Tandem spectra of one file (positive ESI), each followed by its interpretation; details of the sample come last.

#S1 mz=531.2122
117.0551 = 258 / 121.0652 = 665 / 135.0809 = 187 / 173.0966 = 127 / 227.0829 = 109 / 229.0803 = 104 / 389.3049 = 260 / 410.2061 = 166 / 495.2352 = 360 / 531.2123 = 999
Likely formula C27H37ClO7 ([M+Na]+, ion C27H37ClNaO7+). Likely class: Benzene and substituted derivatives. Another ion of the same compound would help confirm this. tR 12.2 min.
Assigned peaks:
m/z 531.2123 precursor
m/z 495.2352 C27H36NaO7+ (loss of HCl)
m/z 173.0966 C12H13O+
m/z 135.0809 C9H11O+
m/z 121.0652 C8H9O+
m/z 117.0551 C5H9O3+

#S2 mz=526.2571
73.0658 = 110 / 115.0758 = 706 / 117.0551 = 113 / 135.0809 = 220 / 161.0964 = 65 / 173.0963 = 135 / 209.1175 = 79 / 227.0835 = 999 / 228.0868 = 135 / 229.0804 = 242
Likely formula C27H37ClO7 ([M+NH4]+, ion C27H41ClNO7+). Likely class: Benzene and substituted derivatives. tR 12.2 min.
Assigned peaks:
m/z 227.0835 C12H16ClO2+
m/z 209.1175 C12H17O3+
m/z 173.0963 C12H13O+
m/z 161.0964 C11H13O+
m/z 135.0809 C9H11O+
m/z 117.0551 C5H9O3+
m/z 115.0758 C6H11O2+
m/z 73.0658 C4H9O+

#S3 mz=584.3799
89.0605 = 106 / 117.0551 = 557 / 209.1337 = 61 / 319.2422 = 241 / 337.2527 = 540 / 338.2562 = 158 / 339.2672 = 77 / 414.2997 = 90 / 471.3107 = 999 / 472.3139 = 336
Likely formula C31H50O9 ([M+NH4]+, ion C31H54NO9+). Likely class: Steroids and steroid derivatives. tR 12.2 min.
Assigned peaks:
m/z 471.3107 C29H43O5+
m/z 319.2422 C24H31+
m/z 209.1337 C16H17+
m/z 117.0551 C5H9O3+

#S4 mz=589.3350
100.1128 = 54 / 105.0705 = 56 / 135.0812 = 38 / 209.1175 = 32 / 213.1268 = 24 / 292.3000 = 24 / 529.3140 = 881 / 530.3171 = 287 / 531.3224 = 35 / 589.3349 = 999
Likely formula C31H50O9 ([M+Na]+, ion C31H50NaO9+). Likely class: Steroids and steroid derivatives. tR 12.2 min.
Assigned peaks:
m/z 589.3349 precursor
m/z 529.3140 C29H46NaO7+ (loss of C2H4O2)
m/z 135.0812 C9H11O+
m/z 105.0705 C8H9+

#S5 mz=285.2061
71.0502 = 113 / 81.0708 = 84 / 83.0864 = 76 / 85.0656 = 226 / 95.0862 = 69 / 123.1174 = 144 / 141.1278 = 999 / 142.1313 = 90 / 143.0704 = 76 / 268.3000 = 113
Ion formula C16H29O4+; adduct and structure open. tR 12.3 min.
Assigned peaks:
m/z 143.0704 C7H11O3+
m/z 141.1278 C9H17O+
m/z 123.1174 C9H15+
m/z 95.0862 C7H11+
m/z 85.0656 C5H9O+
m/z 83.0864 C6H11+
m/z 81.0708 C6H9+
m/z 71.0502 C4H7O+

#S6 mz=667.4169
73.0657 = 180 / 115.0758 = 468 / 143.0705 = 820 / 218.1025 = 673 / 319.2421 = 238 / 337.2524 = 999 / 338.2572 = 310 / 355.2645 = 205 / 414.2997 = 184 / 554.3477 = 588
Likely formula C35H55NO10 ([M+NH4]+, ion C35H59N2O10+). Likely class: Steroids and steroid derivatives. tR 12.4 min.
Assigned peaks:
m/z 554.3477 C33H48NO6+
m/z 414.2997 C26H40NO3+
m/z 355.2645 C24H35O2+
m/z 337.2524 C24H33O+
m/z 319.2421 C24H31+
m/z 218.1025 C9H16NO5+
m/z 143.0705 C7H11O3+
m/z 115.0758 C6H11O2+
m/z 73.0657 C4H9O+

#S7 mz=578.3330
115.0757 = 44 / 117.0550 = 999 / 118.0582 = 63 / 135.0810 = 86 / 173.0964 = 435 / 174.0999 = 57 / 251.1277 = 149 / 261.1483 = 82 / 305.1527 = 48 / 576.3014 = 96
Likely formula C31H44O9 ([M+NH4]+, ion C31H48NO9+). Likely class: Benzene and substituted derivatives. tR 12.4 min.
Assigned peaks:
m/z 261.1483 C16H21O3+
m/z 251.1277 C14H19O4+
m/z 173.0964 C12H13O+
m/z 135.0810 C9H11O+
m/z 117.0550 C5H9O3+
m/z 115.0757 C6H11O2+

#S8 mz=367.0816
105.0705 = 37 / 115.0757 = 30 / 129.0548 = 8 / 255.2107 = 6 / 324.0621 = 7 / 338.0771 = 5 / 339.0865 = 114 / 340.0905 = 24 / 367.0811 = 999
Ion formula probably C20H15O7+. tR 12.5 min.
Assigned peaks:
m/z 367.0811 precursor
m/z 339.0865 C19H15O6+ (loss of CO)
m/z 105.0705 C8H9+

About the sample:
Source: Fusarium fujikuroi
MS platform: Q Exactive
Study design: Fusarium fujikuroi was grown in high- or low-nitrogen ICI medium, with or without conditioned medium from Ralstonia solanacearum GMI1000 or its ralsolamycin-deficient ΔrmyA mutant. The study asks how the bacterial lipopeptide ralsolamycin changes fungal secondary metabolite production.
Sample metadata: medium: low-nitrogen ICI medium (6 mM NH4NO3); treatment: conditioned medium of R. solanacearum GMI1000 (ralsolamycin producer); material: culture extract
Dataset: Fusarium
Accession: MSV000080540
